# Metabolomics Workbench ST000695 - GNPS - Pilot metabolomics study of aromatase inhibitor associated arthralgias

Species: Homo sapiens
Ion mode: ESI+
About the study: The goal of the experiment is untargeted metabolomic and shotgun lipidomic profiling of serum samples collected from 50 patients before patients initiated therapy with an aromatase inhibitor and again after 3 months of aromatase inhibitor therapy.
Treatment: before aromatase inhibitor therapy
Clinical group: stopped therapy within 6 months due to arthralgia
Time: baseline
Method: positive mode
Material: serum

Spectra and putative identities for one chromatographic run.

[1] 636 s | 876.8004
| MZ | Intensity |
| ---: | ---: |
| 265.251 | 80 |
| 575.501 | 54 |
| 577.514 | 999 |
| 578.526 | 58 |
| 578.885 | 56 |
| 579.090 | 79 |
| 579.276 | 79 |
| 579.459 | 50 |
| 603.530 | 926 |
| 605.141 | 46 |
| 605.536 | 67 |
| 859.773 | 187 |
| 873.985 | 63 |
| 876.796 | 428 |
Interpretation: triacylglycerol; TG 52:2; C55H102O6; [M+NH4]+.
Peak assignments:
- 575.501: C37H67O4+
- 579.459: C35H63O6+
- 859.773: C55H103O6+ (loss of NH3)
- 876.796: precursor

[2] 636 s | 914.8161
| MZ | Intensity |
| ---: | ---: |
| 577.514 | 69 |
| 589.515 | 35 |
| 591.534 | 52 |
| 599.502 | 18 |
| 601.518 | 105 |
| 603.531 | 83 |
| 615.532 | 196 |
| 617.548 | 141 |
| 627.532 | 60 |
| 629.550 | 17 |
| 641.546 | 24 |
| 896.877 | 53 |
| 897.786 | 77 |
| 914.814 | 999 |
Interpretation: Level 3: TG 55:4 | C58H104O6 | [M+NH4]+.
Peak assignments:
- 591.534: C38H71O4+
- 599.502: C39H67O4+
- 601.518: C39H69O4+
- 603.531: C39H71O4+
- 615.532: C40H71O4+
- 617.548: C40H73O4+
- 627.532: C41H71O4+
- 629.550: C41H73O4+
- 897.786: C58H105O6+ (loss of NH3)
- 914.814: precursor

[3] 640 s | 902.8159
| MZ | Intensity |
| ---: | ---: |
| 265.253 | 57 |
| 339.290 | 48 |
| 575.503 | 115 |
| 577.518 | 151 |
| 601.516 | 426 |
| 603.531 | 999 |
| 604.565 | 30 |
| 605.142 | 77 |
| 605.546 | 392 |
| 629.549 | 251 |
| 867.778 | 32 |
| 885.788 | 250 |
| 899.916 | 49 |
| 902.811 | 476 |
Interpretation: [M+NH4]+ of TG 54:3, C57H104O6 (rule-based lipid annotation).
Peak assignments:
- 265.253: C18H33O+
- 339.290: C21H39O3+
- 575.503: C37H67O4+
- 577.518: C37H69O4+
- 601.516: C39H69O4+
- 629.549: C41H73O4+
- 885.788: C57H105O6+ (loss of NH3)
- 902.811: precursor

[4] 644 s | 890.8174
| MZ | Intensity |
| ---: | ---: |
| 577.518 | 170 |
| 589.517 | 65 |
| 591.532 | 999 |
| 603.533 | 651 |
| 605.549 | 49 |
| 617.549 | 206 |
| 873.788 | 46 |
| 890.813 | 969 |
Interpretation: Lipid: TG 53:2 (C56H104O6, [M+NH4]+).
Peak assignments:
- 577.518: C37H69O4+
- 589.517: C38H69O4+
- 591.532: C38H71O4+
- 603.533: C39H71O4+
- 605.549: C39H73O4+
- 617.549: C40H73O4+
- 873.788: C56H105O6+ (loss of NH3)
- 890.813: precursor

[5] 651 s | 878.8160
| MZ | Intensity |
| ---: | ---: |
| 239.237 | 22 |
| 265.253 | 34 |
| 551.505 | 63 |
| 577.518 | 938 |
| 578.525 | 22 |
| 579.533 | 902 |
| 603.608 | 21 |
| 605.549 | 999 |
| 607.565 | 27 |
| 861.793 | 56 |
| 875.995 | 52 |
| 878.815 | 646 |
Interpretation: Level 3: TG 52:1 | C55H104O6 | [M+NH4]+.
Peak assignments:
- 551.505: C35H67O4+
- 577.518: C37H69O4+
- 579.533: C37H71O4+
- 605.549: C39H73O4+
- 861.793: C55H105O6+ (loss of NH3)
- 878.815: precursor

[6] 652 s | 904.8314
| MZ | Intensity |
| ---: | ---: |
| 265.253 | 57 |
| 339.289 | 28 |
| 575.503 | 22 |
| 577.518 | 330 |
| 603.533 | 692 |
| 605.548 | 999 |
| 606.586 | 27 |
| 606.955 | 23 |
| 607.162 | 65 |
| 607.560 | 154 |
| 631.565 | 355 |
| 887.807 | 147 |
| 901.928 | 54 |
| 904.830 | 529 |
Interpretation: [M+NH4]+ of TG 54:2, C57H106O6 (rule-based lipid annotation).
Peak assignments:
- 265.253: C18H33O+
- 577.518: C37H69O4+
- 603.533: C39H71O4+
- 605.548: C39H73O4+
- 631.565: C41H75O4+
- 887.807: C57H107O6+ (loss of NH3)
- 904.830: precursor

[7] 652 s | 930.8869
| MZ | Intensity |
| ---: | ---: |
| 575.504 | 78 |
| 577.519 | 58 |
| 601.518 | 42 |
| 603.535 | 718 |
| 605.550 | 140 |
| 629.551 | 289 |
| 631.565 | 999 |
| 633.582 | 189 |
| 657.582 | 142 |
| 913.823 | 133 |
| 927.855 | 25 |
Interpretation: No annotation.

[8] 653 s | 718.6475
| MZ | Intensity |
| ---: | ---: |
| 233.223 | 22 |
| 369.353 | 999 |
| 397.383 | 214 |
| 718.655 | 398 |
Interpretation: cholesteryl ester; CE 22:4; C49H80O2; [M+NH4]+.
Peak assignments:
- 369.353: C27H45+
- 397.383: C29H49+
- 718.655: precursor

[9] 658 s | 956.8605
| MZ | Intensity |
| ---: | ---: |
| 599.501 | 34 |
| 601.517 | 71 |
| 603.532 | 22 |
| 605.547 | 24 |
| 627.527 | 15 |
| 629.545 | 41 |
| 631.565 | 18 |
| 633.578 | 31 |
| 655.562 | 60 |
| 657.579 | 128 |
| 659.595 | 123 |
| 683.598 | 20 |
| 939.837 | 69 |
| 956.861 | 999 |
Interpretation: Lipid: TG 58:4 (C61H110O6, [M+NH4]+).
Peak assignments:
- 599.501: C39H67O4+
- 601.517: C39H69O4+
- 603.532: C39H71O4+
- 605.547: C39H73O4+
- 631.565: C41H75O4+
- 633.578: C41H77O4+
- 657.579: C43H77O4+
- 659.595: C43H79O4+
- 683.598: C45H79O4+
- 939.837: C61H111O6+ (loss of NH3)
- 956.861: precursor

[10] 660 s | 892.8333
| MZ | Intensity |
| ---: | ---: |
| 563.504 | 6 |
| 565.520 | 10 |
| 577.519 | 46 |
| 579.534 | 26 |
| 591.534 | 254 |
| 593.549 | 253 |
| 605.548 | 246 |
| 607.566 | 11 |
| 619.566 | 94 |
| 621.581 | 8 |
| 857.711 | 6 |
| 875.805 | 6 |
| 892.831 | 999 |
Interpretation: [M+NH4]+ of TG 53:1, C56H106O6 (rule-based lipid annotation).
Peak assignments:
- 565.520: C36H69O4+
- 577.519: C37H69O4+
- 579.534: C37H71O4+
- 591.534: C38H71O4+
- 593.549: C38H73O4+
- 605.548: C39H73O4+
- 607.566: C39H75O4+
- 619.566: C40H75O4+
- 892.831: precursor

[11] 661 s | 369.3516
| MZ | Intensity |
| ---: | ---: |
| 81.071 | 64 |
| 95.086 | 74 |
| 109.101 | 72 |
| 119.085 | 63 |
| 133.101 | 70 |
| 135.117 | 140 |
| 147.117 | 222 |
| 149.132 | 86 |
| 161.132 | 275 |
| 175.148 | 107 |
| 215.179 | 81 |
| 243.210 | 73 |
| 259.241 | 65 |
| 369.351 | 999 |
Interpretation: Ion formula C27H45+; adduct and structure open. Likely class: Steroids and steroid derivatives. Confidence 1.00.
Peak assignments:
- 95.086: C7H11+
- 109.101: C8H13+
- 119.085: C9H11+
- 133.101: C10H13+
- 135.117: C10H15+
- 147.117: C11H15+
- 149.132: C11H17+
- 161.132: C12H17+
- 175.148: C13H19+
- 215.179: C16H23+
- 243.210: C18H27+
- 259.241: C19H31+
- 369.351: precursor

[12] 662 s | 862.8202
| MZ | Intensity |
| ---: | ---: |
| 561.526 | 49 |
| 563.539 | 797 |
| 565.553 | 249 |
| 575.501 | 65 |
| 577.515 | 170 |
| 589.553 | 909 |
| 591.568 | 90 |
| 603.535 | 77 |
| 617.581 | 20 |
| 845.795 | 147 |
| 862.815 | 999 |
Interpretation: Lipid TG O-52:2 (C55H104O5, [M+NH4]+), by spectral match. Sum composition; the individual chains are not resolved.
Peak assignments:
- 561.526: C37H69O3+
- 563.539: C37H71O3+
- 589.553: C39H73O3+
- 845.795: C55H105O5+ (loss of NH3)
- 862.815: precursor

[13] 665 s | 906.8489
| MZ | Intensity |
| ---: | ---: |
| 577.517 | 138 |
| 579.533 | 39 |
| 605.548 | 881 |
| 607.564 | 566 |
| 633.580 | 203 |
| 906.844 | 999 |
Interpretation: Level 3: TG 54:1 | C57H108O6 | [M+NH4]+. Sum composition; the individual chains are not resolved.
Peak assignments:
- 577.517: C37H69O4+
- 579.533: C37H71O4+
- 605.548: C39H73O4+
- 607.564: C39H75O4+
- 633.580: C41H77O4+
- 906.844: precursor

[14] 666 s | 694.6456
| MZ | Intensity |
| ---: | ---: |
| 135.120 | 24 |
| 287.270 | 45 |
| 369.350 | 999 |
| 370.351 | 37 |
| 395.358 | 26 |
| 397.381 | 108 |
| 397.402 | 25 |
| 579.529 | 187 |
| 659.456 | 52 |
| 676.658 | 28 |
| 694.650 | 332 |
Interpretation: Lipid: CE 20:2 (C47H80O2, [M+NH4]+).
Peak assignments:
- 369.350: C27H45+
- 397.381: C29H49+
- 694.650: precursor

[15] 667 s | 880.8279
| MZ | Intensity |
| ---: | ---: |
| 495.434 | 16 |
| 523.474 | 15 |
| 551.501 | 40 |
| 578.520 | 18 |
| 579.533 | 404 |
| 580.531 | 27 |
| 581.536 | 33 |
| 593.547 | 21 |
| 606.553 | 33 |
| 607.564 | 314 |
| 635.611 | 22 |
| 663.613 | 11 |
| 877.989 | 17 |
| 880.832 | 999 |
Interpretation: Lipid: TG 52:0 (C55H106O6, [M+NH4]+).
Peak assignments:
- 551.501: C35H67O4+
- 579.533: C37H71O4+
- 580.531: C36H70NO4+
- 593.547: C38H73O4+
- 607.564: C39H75O4+
- 880.832: precursor

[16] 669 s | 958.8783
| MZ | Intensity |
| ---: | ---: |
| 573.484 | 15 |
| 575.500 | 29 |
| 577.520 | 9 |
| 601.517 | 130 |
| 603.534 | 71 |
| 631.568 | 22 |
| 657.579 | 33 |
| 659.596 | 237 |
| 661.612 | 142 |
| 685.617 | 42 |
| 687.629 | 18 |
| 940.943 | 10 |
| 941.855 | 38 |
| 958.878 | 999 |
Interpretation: triacylglycerol; TG 58:3; C61H112O6; [M+NH4]+.
Peak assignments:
- 601.517: C39H69O4+
- 603.534: C39H71O4+
- 631.568: C41H75O4+
- 657.579: C43H77O4+
- 659.596: C43H79O4+
- 661.612: C43H81O4+
- 685.617: C45H81O4+
- 687.629: C45H83O4+
- 941.855: C61H113O6+ (loss of NH3)
- 958.878: precursor

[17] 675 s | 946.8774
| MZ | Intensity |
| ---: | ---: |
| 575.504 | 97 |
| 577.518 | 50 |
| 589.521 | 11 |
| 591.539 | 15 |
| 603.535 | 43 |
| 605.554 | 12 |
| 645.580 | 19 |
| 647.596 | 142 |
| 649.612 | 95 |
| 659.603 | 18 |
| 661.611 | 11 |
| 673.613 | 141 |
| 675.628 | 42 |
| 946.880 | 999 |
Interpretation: [M+NH4]+ of TG 57:2, C60H112O6 (rule-based lipid annotation).
Peak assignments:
- 575.504: C37H67O4+
- 577.518: C37H69O4+
- 589.521: C38H69O4+
- 603.535: C39H71O4+
- 605.554: C39H73O4+
- 645.580: C42H77O4+
- 647.596: C42H79O4+
- 649.612: C42H81O4+
- 661.611: C43H81O4+
- 673.613: C44H81O4+
- 675.628: C44H83O4+
- 946.880: precursor

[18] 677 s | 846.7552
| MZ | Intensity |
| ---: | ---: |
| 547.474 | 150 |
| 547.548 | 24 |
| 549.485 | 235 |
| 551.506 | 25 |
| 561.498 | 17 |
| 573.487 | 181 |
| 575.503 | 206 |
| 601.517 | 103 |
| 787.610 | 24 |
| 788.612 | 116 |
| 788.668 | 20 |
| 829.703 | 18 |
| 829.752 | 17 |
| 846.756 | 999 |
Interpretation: Level 3: TG 50:3 | C53H96O6 | [M+NH4]+.
Peak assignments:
- 547.474: C35H63O4+
- 549.485: C35H65O4+
- 551.506: C35H67O4+
- 573.487: C37H65O4+
- 575.503: C37H67O4+
- 601.517: C39H69O4+
- 846.756: precursor

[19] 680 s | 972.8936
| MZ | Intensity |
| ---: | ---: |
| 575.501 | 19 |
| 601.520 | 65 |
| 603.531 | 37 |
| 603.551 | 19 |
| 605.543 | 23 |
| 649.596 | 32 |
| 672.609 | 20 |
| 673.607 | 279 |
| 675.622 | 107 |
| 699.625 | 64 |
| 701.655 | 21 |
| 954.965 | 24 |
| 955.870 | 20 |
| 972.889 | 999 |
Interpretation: triacylglycerol; TG 59:3; C62H114O6; [M+NH4]+.
Peak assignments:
- 575.501: C37H67O4+
- 601.520: C39H69O4+
- 699.625: C46H83O4+
- 955.870: C62H115O6+ (loss of NH3)
- 972.889: precursor

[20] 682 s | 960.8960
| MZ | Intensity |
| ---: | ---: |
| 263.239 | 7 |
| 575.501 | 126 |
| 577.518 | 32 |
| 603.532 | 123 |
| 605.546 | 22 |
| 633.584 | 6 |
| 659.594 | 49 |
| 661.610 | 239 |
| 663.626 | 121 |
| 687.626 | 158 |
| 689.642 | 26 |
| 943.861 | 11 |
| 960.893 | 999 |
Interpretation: triacylglycerol; TG 58:2; C61H114O6; [M+NH4]+.
Peak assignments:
- 575.501: C37H67O4+
- 577.518: C37H69O4+
- 603.532: C39H71O4+
- 661.610: C43H81O4+
- 663.626: C43H83O4+
- 687.626: C45H83O4+
- 689.642: C45H85O4+
- 960.893: precursor

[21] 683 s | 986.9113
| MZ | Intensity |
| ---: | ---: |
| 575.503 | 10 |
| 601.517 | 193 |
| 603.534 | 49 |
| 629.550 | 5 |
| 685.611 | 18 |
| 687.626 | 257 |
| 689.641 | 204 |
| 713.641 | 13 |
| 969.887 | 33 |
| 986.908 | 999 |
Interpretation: [M+NH4]+ of TG 60:3, C63H116O6 (rule-based lipid annotation).
Peak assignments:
- 575.503: C37H67O4+
- 601.517: C39H69O4+
- 603.534: C39H71O4+
- 685.611: C45H81O4+
- 687.626: C45H83O4+
- 689.641: C45H85O4+
- 713.641: C47H85O4+
- 969.887: C63H117O6+ (loss of NH3)
- 986.908: precursor

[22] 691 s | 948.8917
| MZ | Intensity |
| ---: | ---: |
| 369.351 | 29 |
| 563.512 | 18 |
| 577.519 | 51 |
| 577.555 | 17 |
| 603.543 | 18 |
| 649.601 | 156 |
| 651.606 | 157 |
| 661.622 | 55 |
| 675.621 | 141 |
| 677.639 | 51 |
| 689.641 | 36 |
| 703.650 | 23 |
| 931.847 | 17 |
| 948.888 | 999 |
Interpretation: Level 4: C60H118NO6+.
Peak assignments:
- 369.351: C27H45+
- 577.519: C37H69O4+
- 577.555: C38H73O3+
- 689.641: C45H85O4+
- 703.650: C45H85NO4+•
- 948.888: precursor

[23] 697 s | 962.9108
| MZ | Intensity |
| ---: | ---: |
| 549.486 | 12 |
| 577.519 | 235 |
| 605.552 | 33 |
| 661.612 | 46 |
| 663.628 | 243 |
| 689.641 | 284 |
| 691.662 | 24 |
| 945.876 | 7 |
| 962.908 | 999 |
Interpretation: triacylglycerol; TG 58:1; C61H116O6; [M+NH4]+.
Peak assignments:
- 549.486: C35H65O4+
- 577.519: C37H69O4+
- 605.552: C39H73O4+
- 661.612: C43H81O4+
- 663.628: C43H83O4+
- 689.641: C45H85O4+
- 691.662: C45H87O4+
- 962.908: precursor

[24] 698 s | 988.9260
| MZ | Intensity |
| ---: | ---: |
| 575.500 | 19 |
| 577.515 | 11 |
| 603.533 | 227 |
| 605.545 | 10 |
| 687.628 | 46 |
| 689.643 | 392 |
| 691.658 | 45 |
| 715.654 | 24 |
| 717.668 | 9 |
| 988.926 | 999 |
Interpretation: [M+NH4]+ of TG 60:2, C63H118O6 (rule-based lipid annotation). Sum composition; the individual chains are not resolved.
Peak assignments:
- 575.500: C37H67O4+
- 603.533: C39H71O4+
- 687.628: C45H83O4+
- 689.643: C45H85O4+
- 691.658: C45H87O4+
- 988.926: precursor

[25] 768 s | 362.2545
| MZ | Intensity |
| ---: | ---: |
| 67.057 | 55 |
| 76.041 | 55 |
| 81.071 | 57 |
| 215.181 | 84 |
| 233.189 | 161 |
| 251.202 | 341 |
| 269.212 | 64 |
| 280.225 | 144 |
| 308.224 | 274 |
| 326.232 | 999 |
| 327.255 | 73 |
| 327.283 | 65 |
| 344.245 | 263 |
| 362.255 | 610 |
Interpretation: Ion C18H36NO6+, likely [M+H]+ of C18H35NO6; structure open. Likely class: Carboxylic acids and derivatives. Confidence 0.97.
Ranked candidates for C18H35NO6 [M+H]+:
- 0.19 O=C(O)CNC(=O)CCCCCCCC(O)C(O)CCCCCCO (in silico)
- 0.81 something else
Peak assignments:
- 81.071: C6H9+
- 215.181: C16H23+
- 233.189: C16H25O+
- 251.202: C16H27O2+
- 269.212: C16H29O3+ (loss of C2H7NO3)
- 326.232: C18H32NO4+ (loss of 2 H2O)
- 344.245: C18H34NO5+ (loss of H2O)
- 362.255: precursor

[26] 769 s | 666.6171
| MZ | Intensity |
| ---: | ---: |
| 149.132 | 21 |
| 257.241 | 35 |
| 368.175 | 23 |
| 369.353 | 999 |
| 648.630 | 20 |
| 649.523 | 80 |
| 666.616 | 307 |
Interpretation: Fragments are those of a cholesteryl ester. Mass fits CE 18:2, C45H76O2, as [M+NH4]+.
Peak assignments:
- 369.353: C27H45+
- 666.616: precursor

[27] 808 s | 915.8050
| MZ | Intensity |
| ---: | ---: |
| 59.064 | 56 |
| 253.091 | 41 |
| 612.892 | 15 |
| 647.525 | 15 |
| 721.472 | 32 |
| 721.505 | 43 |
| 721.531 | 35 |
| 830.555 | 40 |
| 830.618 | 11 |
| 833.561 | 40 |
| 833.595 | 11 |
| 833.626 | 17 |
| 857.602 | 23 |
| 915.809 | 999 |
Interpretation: Not annotated.

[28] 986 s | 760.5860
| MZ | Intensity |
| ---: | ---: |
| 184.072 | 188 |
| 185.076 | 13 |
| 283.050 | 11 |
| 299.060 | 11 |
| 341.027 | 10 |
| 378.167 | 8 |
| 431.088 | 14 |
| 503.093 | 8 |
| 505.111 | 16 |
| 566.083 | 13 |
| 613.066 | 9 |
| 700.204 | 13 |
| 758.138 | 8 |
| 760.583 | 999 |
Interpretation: [M+H]+ of PC 34:1, C42H82NO8P (rule-based lipid annotation). Only the total of carbons and double bonds is known.
Peak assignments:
- 184.072: C9H12O4+•
- 378.167: C16H29NO7P+
- 760.583: precursor

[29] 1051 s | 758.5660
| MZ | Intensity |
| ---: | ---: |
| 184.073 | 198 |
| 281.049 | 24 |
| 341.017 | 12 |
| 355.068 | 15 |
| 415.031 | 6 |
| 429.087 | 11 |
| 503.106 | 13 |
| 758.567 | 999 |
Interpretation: phosphatidylcholine; PC 34:2; C42H80NO8P; [M+H]+.
Peak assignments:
- 184.073: C5H15NO4P+
- 758.567: precursor

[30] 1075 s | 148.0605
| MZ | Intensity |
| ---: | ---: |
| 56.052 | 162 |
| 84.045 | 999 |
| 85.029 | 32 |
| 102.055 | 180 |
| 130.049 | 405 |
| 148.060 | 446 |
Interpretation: [M+H]+ of C5H9NO4: glutamic acid, NC(CCC(=O)O)C(=O)O. Likely class: Carboxylic acids and derivatives. Confidence 0.93.
Ranked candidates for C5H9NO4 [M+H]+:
- 0.93 glutamic acid, NC(CCC(=O)O)C(=O)O
- 0.07 something else
Peak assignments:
- 84.045: C4H6NO+ (loss of CH2O2 + H2O)
- 102.055: C4H8NO2+ (loss of CH2O2)
- 130.049: C5H8NO3+ (loss of H2O)
- 148.060: precursor

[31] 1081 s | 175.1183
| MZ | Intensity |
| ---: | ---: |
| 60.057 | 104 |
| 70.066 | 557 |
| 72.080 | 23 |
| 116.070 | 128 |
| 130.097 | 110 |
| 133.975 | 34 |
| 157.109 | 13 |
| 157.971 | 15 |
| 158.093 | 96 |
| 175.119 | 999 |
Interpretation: Arginine, C6H14N4O2, [M+H]+, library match (level 2). SMILES C(CCNC(=N)N)C(N)C(=O)O. Belongs to Organic acids and derivatives > Carboxylic acids and derivatives.
Peak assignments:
- 116.070: C5H10NO2+ from *CCCC(N)C(=O)O
- 130.097: C5H12N3O+ (loss of CH3NO)
- 158.093: C6H12N3O2+ (loss of NH3)
- 175.119: precursor
